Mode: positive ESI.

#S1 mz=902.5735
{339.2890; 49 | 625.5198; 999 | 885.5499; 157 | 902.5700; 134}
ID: Fragments: 885.5499 C47H82O13P+, 339.2890 C21H39O3+. Lipid: PI 38:5 (C47H81O13P, [M+NH4]+). Retention 5.5 min.

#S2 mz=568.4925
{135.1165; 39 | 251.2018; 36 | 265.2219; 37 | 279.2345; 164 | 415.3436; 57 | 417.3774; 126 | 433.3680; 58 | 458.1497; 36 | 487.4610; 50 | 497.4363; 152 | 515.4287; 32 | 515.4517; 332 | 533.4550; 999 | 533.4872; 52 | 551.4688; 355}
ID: Assigned ions: 551.4688 C34H63O5+, 533.4550 C34H61O4+, 497.4363 C34H57O2+, 415.3436 C24H47O5+. The ion is C34H66NO5+. Retention 3.0 min.

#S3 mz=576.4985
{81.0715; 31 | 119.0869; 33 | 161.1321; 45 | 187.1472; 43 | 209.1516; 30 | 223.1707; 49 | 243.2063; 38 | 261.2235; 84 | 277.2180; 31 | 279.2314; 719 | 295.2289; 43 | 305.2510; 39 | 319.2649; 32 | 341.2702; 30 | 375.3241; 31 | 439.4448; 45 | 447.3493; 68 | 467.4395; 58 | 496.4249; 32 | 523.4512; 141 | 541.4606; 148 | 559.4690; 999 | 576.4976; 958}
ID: Assigned ions: 559.4690 C36H63O4+, 541.4606 C36H61O3+, 523.4512 C36H59O2+, 279.2314 C18H31O2+. C36H66NO4+; most likely C36H62O4 as [M+NH4]+. No structure assigned. Retention 4.2 min.

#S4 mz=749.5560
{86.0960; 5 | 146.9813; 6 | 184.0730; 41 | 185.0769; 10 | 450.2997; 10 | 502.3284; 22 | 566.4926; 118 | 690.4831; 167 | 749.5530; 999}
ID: Peaks explained: 690.4831 C38H70NNaO6P+, 450.2997 C22H45NO6P+. C41H79N2NaO6P+; most likely C41H79N2O6P as [M+Na]+. No structure assigned. Retention 5.6 min.

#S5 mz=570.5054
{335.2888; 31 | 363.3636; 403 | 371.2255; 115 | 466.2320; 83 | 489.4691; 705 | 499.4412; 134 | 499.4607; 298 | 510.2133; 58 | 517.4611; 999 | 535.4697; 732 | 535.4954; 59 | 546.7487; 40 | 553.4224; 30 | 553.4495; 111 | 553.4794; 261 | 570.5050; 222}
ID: Peaks explained: 535.4697 C34H63O4+, 517.4611 C34H61O3+. The ion is C34H68NO5+. Retention 3.4 min.

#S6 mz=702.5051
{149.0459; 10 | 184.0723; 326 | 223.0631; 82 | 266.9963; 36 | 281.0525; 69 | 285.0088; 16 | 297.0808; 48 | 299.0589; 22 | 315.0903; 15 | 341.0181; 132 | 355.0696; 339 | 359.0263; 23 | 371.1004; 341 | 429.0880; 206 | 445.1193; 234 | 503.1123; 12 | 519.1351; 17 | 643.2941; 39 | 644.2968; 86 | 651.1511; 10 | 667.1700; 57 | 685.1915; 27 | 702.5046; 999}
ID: Lipid: PC 30:2 (C38H72NO8P, [M+H]+). Retention 4.9 min.

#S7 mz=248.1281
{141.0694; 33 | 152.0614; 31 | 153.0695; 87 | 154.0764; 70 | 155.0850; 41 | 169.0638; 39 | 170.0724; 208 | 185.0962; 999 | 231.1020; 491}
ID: Fragments: 231.1020 C14H15O3+, 185.0962 C13H13O+, 153.0695 C12H9+. The ion is C14H18NO3+. Likely class: Naphthalenes. Retention 0.4 min.

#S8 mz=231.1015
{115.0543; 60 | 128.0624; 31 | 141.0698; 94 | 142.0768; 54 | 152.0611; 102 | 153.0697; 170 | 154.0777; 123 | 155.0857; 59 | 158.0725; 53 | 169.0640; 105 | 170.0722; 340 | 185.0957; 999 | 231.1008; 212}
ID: Fragment formulas: 185.0957 C13H13O+, 169.0640 C12H9O+, 155.0857 C12H11+, 153.0697 C12H9+, 141.0698 C11H9+, 115.0543 C9H7+. The ion is C14H15O3+. Likely class: Naphthalenes. Retention 0.4 min.

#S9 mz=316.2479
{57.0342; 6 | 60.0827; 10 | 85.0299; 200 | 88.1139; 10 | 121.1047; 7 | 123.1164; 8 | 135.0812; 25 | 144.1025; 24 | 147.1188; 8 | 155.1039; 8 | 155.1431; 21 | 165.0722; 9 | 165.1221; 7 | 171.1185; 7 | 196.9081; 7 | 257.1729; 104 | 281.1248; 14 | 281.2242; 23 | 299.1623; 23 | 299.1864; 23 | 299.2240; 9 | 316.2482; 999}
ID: Fragment formulas: 155.1431 C10H19O+, 144.1025 C7H14NO2+, 135.0812 C9H11O+. Lipid: CAR 10:0 (C17H33NO4, [M+H]+). Retention 0.5 min.

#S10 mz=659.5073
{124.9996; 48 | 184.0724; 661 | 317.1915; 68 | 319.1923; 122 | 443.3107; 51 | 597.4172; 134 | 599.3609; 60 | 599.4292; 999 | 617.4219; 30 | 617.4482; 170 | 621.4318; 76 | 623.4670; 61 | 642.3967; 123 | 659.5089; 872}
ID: Fragments: 317.1915 C23H25O+, 184.0724 C5H15NO4P+, 124.9996 C2H6O4P+. Fragments are those of a sphingomyelin. Mass fits SM 31:2;O2, C36H71N2O6P, as [M+H]+. Retention 4.1 min.

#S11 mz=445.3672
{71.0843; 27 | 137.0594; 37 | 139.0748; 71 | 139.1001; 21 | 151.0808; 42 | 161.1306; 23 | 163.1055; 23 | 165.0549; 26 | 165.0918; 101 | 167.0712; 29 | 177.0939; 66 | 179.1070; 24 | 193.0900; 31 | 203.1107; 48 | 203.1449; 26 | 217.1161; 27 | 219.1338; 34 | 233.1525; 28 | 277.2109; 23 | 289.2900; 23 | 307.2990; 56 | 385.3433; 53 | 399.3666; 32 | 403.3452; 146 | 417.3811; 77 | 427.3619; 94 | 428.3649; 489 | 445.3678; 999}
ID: Fragments: 165.0918 C10H13O2+, 139.0748 C8H11O2+. The ion is C29H49O3+. Retention 5.0 min.

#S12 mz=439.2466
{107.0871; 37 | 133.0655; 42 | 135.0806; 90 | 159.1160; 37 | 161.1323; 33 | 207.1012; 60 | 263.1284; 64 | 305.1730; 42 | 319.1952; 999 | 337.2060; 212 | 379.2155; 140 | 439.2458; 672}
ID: No annotation. Retention 1.9 min.

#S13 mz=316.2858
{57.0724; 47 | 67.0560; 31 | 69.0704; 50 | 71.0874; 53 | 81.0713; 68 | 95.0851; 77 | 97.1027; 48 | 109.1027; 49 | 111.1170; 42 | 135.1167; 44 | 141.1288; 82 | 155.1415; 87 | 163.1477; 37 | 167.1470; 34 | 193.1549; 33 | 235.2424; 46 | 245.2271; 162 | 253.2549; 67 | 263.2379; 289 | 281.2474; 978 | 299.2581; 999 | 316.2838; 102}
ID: Peaks explained: 299.2581 C18H35O3+, 281.2474 C18H33O2+, 263.2379 C18H31O+. Ion formula probably C18H38NO3+. Retention 1.1 min.

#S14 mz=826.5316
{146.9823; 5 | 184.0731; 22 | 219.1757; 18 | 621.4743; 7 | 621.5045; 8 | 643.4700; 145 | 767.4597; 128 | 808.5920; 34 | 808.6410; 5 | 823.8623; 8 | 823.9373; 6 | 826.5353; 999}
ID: Main product ions: 767.4597 C43H69NaO8P+, 219.1757 C15H23O+. C46H78NNaO8P+; most likely C46H78NO8P as [M+Na]+. No structure assigned. Retention 5.7 min.

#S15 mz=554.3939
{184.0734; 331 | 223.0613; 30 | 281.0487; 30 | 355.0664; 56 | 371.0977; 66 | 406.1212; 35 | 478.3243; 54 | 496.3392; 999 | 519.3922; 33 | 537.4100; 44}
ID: Not annotated. Retention 1.5 min.

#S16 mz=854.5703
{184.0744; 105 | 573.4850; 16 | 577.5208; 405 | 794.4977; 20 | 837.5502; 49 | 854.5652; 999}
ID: Fragments: 837.5502 C43H82O13P+, 577.5208 C37H69O4+, 184.0744 C5H15NO4P+. Precursor ion composition C43H85NO13P+; no structure assigned. Retention 5.8 min.

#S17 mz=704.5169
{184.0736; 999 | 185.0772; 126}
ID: Level 3: PC 30:1 | C38H74NO8P | [M+H]+. Retention 5.7 min.

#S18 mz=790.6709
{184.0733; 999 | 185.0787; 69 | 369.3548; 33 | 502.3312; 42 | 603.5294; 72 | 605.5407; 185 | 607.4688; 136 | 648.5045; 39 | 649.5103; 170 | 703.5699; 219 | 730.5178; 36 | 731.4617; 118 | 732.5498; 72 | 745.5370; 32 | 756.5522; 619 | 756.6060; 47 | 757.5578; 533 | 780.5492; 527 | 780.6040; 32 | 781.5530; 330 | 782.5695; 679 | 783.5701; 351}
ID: Fragment formulas: 607.4688 C33H68O7P+, 184.0733 C5H15NO4P+. ether phosphatidylcholine; PC O-37:0; C45H92NO7P; [M+H]+. Retention 5.9 min.

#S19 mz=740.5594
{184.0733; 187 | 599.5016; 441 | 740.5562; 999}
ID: Peaks explained: 599.5016 C39H67O4+, 184.0733 C5H15NO4P+. The ion is C42H79NO7P+. Retention 6.0 min.

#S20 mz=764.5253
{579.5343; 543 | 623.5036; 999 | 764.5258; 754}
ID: The ion is C43H75NO8P+. Likely class: Glycerophospholipids. Retention 6.3 min.

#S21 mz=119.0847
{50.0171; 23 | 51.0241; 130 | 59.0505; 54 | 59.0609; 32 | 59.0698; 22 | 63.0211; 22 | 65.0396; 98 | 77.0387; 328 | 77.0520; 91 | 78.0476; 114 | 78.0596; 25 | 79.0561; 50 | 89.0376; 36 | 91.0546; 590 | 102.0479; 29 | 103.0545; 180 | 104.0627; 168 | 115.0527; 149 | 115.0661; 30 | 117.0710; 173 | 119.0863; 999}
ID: Assigned ions: 91.0546 C7H7+, 77.0387 C6H5+. The ion is C9H11+. Likely class: Benzene and substituted derivatives. Retention 0.6 min.

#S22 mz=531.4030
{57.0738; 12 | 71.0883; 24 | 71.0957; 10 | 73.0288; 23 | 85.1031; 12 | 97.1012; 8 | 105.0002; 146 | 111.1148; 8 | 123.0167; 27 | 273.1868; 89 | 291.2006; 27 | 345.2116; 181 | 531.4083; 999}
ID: Fragments: 345.2116 C18H33O4S+, 291.2006 C15H31O3S+, 105.0002 C3H5O2S+. C30H59O5S+; most likely C30H58O5S as [M+H]+. No structure assigned. Retention 5.6 min.
Structure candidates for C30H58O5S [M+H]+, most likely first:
  CCCCCCCCCCCCOC(=O)CCSCCC(=O)OCCCCCCCCCCCCO (in silico), p=0.14
  Didodecyl 3,3'-sulphinylbispropionate, CCCCCCCCCCCCOC(=O)CC[S+]([O-])CCC(=O)OCCCCCCCCCCCC, p=0.13
  CCCCCCCCCCCCOC(=O)CCSCCC(=O)OCCCCCCC(O)CCCCC, p=0.08
  none of these, p=0.65

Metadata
Organism or sample type: Homo sapiens
Study design: Plasma lipidomics of patients with metabolic syndrome across several clinic visits, compared with control subjects. Pooled plasma, experiment pools and lipid standards serve as quality controls.
Clinical group: metabolic syndrome
Time: visit 1
Material: plasma
Data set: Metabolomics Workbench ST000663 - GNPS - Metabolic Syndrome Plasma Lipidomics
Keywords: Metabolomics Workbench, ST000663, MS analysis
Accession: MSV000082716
